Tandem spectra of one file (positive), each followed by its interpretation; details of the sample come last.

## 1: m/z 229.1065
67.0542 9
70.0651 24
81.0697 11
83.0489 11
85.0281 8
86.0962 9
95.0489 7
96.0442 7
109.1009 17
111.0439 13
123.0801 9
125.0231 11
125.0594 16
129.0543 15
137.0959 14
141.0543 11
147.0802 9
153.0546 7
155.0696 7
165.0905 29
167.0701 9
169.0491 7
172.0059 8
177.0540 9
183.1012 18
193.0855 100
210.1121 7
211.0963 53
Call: Formula only (level 4): C11H16O5, [M+H]+. Observed at 115 s.
Assigned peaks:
- 67.0542 C5H7+
- 81.0697 C6H9+
- 83.0489 C5H7O+
- 85.0281 C4H5O2+
- 95.0489 C6H7O+
- 109.1009 C8H13+
- 111.0439 C6H7O2+
- 123.0801 C8H11O+
- 125.0231 C6H5O3+
- 125.0594 C7H9O2+
- 129.0543 C6H9O3+
- 137.0959 C9H13O+
- 141.0543 C7H9O3+
- 147.0802 C10H11O+
- 153.0546 C8H9O3+
- 155.0696 C8H11O3+
- 165.0905 C10H13O2+
- 167.0701 C9H11O3+
- 169.0491 C8H9O4+
- 177.0540 C10H9O3+
- 183.1012 C10H15O3+
- 193.0855 C11H13O3+
- 211.0963 C11H15O4+

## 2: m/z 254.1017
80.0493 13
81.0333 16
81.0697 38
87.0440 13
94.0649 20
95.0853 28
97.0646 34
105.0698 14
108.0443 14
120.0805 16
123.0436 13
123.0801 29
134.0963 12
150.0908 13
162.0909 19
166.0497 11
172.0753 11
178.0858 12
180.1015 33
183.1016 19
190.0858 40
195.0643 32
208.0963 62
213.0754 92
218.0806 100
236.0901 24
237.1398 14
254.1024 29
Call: Composition C12H16NO5+; not identified further. Confidence 1.00. Observed at 117 s.
Assigned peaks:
- 80.0493 C5H6N+
- 81.0333 C5H5O+
- 81.0697 C6H9+
- 87.0440 C4H7O2+
- 94.0649 C6H8N+
- 95.0853 C7H11+
- 97.0646 C6H9O+
- 105.0698 C8H9+
- 108.0443 C6H6NO+
- 120.0805 C8H10N+
- 123.0436 C7H7O2+
- 123.0801 C8H11O+
- 134.0963 C9H12N+
- 150.0908 C9H12NO+
- 162.0909 C10H12NO+
- 166.0497 C8H8NO3+
- 172.0753 C11H10NO+
- 178.0858 C10H12NO2+
- 180.1015 C10H14NO2+
- 183.1016 C10H15O3+
- 190.0858 C11H12NO2+
- 195.0643 C10H11O4+
- 208.0963 C11H14NO3+
- 213.0754 C10H13O5+
- 218.0806 C12H12NO3+
- 254.1024 C12H16NO5+ (precursor)

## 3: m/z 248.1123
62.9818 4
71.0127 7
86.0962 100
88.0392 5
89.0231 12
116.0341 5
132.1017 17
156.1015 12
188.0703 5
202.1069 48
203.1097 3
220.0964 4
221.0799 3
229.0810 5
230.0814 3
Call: Ion C10H18NO6+, likely [M+H]+ of C10H17NO6; structure open. Likely class: Carboxylic acids and derivatives. Confidence 0.99. Observed at 119 s.
Assigned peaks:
- 71.0127 C3H3O2+
- 86.0962 C5H12N+
- 88.0392 C3H6NO2+
- 89.0231 C3H5O3+
- 116.0341 C4H6NO3+
- 132.1017 C6H14NO2+
- 156.1015 C8H14NO2+
- 202.1069 C9H16NO4+

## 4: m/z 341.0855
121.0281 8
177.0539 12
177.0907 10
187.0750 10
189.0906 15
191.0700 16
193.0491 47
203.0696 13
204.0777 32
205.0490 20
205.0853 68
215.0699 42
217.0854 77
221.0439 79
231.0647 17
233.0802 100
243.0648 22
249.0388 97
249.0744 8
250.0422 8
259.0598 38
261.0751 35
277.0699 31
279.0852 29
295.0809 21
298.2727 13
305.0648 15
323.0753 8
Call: Ion C15H17O9+, likely [M+H]+ of C15H16O9; structure open. Confidence 0.99. Observed at 123 s.
Assigned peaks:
- 121.0281 C7H5O2+
- 177.0539 C10H9O3+
- 177.0907 C11H13O2+
- 187.0750 C12H11O2+
- 189.0906 C12H13O2+
- 191.0700 C11H11O3+
- 193.0491 C10H9O4+
- 203.0696 C12H11O3+
- 204.0777 C12H12O3+•
- 205.0490 C11H9O4+
- 205.0853 C12H13O3+
- 215.0699 C13H11O3+
- 217.0854 C13H13O3+
- 221.0439 C11H9O5+
- 231.0647 C13H11O4+
- 233.0802 C13H13O4+
- 243.0648 C14H11O4+
- 249.0388 C12H9O6+
- 249.0744 C13H13O5+
- 259.0598 C14H11O5+
- 261.0751 C14H13O5+
- 277.0699 C14H13O6+
- 279.0852 C14H15O6+
- 295.0809 C14H15O7+
- 305.0648 C15H13O7+
- 323.0753 C15H15O8+

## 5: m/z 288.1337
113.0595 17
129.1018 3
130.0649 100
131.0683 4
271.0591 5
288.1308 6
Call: Ion formula probably C15H18N3O3+. Confidence 0.51. Observed at 124 s.
Assigned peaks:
- 113.0595 C6H9O2+
- 130.0649 C9H8N+
- 288.1308 C15H18N3O3+ (precursor)

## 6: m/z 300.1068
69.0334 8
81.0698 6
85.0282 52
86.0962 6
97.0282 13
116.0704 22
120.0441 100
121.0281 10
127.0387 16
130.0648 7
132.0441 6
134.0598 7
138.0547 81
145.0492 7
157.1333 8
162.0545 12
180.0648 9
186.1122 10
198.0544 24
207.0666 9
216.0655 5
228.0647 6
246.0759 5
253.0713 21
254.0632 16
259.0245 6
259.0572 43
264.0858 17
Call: Ion C13H18NO7+, likely [M+H]+ of C13H17NO7; structure open. Confidence 0.96. Observed at 125 s.
Structure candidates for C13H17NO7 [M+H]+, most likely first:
- 13% O=C(O)c1ccccc1NC1OC(CO)C(O)C(O)C1O
- 13% anthraniloyl-O-glucose, Nc1ccccc1C(=O)OC1OC(CO)C(O)C(O)C1O
- 74% something else
Assigned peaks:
- 69.0334 C4H5O+
- 81.0698 C6H9+
- 85.0282 C4H5O2+
- 86.0962 C5H12N+
- 97.0282 C5H5O2+
- 116.0704 C5H10NO2+
- 120.0441 C7H6NO+
- 121.0281 C7H5O2+
- 127.0387 C6H7O3+
- 130.0648 C9H8N+
- 132.0441 C8H6NO+
- 134.0598 C8H8NO+
- 138.0547 C7H8NO2+
- 145.0492 C6H9O4+
- 162.0545 C9H8NO2+
- 180.0648 C9H10NO3+
- 186.1122 C9H16NO3+
- 198.0544 C12H8NO2+
- 216.0655 C12H10NO3+
- 228.0647 C13H10NO3+
- 246.0759 C13H12NO4+
- 264.0858 C13H14NO5+

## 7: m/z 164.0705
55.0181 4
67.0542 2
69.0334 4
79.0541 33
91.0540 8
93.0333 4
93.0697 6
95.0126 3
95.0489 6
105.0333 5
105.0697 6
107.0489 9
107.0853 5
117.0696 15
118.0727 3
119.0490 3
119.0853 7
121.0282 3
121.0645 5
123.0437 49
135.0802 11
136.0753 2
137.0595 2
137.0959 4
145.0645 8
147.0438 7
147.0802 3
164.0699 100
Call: Composition C9H10NO2+; not identified further. Confidence 0.97. Observed at 133 s.
Assigned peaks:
- 55.0181 C3H3O+
- 67.0542 C5H7+
- 69.0334 C4H5O+
- 79.0541 C6H7+
- 91.0540 C7H7+
- 93.0333 C6H5O+
- 93.0697 C7H9+
- 95.0126 C5H3O2+
- 95.0489 C6H7O+
- 105.0333 C7H5O+
- 105.0697 C8H9+
- 107.0489 C7H7O+
- 119.0490 C8H7O+
- 121.0282 C7H5O2+
- 121.0645 C8H9O+
- 123.0437 C7H7O2+
- 136.0753 C8H10NO+
- 137.0595 C8H9O2+
- 147.0438 C9H7O2+
- 164.0699 C9H10NO2+ (precursor)

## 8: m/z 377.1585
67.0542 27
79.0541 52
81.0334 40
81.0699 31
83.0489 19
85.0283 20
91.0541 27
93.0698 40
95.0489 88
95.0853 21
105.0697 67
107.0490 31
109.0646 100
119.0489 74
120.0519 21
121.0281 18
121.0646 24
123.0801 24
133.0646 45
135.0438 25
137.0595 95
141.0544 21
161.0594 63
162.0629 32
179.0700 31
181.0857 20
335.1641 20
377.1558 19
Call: Composition C20H25O7+; not identified further. Confidence 0.99. Observed at 134 s.
Assigned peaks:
- 67.0542 C5H7+
- 79.0541 C6H7+
- 81.0334 C5H5O+
- 81.0699 C6H9+
- 83.0489 C5H7O+
- 85.0283 C4H5O2+
- 91.0541 C7H7+
- 93.0698 C7H9+
- 95.0489 C6H7O+
- 95.0853 C7H11+
- 105.0697 C8H9+
- 107.0490 C7H7O+
- 109.0646 C7H9O+
- 119.0489 C8H7O+
- 121.0281 C7H5O2+
- 121.0646 C8H9O+
- 123.0801 C8H11O+
- 133.0646 C9H9O+
- 135.0438 C8H7O2+
- 137.0595 C8H9O2+
- 141.0544 C7H9O3+
- 161.0594 C10H9O2+
- 179.0700 C10H11O3+
- 181.0857 C10H13O3+
- 377.1558 C20H25O7+ (precursor)

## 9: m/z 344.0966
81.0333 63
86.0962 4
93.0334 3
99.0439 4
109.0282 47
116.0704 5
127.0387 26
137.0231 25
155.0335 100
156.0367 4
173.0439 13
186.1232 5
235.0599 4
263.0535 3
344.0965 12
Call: Composition C14H18NO9+; not identified further. Confidence 0.98. Observed at 136 s.
Assigned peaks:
- 81.0333 C5H5O+
- 99.0439 C5H7O2+
- 109.0282 C6H5O2+
- 127.0387 C6H7O3+
- 137.0231 C7H5O3+
- 155.0335 C7H7O4+
- 173.0439 C7H9O5+
- 344.0965 C14H18NO9+ (precursor)

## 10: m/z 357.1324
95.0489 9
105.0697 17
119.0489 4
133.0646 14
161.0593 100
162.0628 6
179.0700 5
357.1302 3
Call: Composition C20H21O6+; not identified further. Confidence 1.00. Observed at 136 s.
Assigned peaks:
- 95.0489 C6H7O+
- 105.0697 C8H9+
- 119.0489 C8H7O+
- 133.0646 C9H9O+
- 161.0593 C10H9O2+
- 179.0700 C10H11O3+
- 357.1302 C20H21O6+ (precursor)

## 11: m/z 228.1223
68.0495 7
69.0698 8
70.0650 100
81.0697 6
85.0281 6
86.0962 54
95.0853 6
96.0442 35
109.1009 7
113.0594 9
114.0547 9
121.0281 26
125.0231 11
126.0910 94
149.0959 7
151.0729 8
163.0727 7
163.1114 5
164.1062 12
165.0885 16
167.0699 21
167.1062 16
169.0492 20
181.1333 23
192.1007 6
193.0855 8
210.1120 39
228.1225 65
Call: Composition C11H18NO4+; not identified further. Confidence 1.00. Observed at 137 s.
Assigned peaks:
- 68.0495 C4H6N+
- 69.0698 C5H9+
- 70.0650 C4H8N+
- 81.0697 C6H9+
- 85.0281 C4H5O2+
- 86.0962 C5H12N+
- 95.0853 C7H11+
- 96.0442 C5H6NO+
- 109.1009 C8H13+
- 113.0594 C6H9O2+
- 114.0547 C5H8NO2+
- 121.0281 C7H5O2+
- 125.0231 C6H5O3+
- 126.0910 C7H12NO+
- 149.0959 C10H13O+
- 164.1062 C10H14NO+
- 167.0699 C9H11O3+
- 167.1062 C10H15O2+
- 169.0492 C8H9O4+
- 192.1007 C11H14NO2+
- 193.0855 C11H13O3+
- 210.1120 C11H16NO3+
- 228.1225 C11H18NO4+ (precursor)

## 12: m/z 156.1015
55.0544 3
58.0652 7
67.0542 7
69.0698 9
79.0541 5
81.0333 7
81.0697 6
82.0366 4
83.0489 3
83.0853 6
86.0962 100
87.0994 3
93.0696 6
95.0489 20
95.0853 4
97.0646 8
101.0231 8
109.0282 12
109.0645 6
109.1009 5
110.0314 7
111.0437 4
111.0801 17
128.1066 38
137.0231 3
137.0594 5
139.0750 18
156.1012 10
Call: Composition C8H14NO2+; not identified further. Confidence 1.00. Observed at 139 s.
Assigned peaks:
- 67.0542 C5H7+
- 69.0698 C5H9+
- 79.0541 C6H7+
- 81.0333 C5H5O+
- 81.0697 C6H9+
- 83.0853 C6H11+
- 93.0696 C7H9+
- 95.0489 C6H7O+
- 97.0646 C6H9O+
- 109.0645 C7H9O+
- 111.0801 C7H11O+
- 139.0750 C8H11O2+
- 156.1012 C8H14NO2+ (precursor)

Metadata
Instrument: Q Exactive
Run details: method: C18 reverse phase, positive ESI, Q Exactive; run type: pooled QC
Data set: Chemical and Genetic Fungal Diversity
Repository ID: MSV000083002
